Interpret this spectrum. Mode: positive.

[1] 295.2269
55.0552 379 C4H7+
67.0551 551 C5H7+
71.0863 326 C5H11+
79.0550 352 C6H7+
81.0706 515 C6H9+
93.0705 352 C7H9+
95.0861 345 C7H11+
99.0810 298 C6H11O+
277.2164 999 C18H29O2+ (loss of H2O)
295.2271 500 C18H31O3+ precursor
Result: The ion is C18H31O3+. Collision energy 27.5.

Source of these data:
Species named by the depositors: Solanum nigrum
MS platform: Q Exactive
Title: Reference metabolome of Solanum nigrum, several tissues, redundant spectra removed
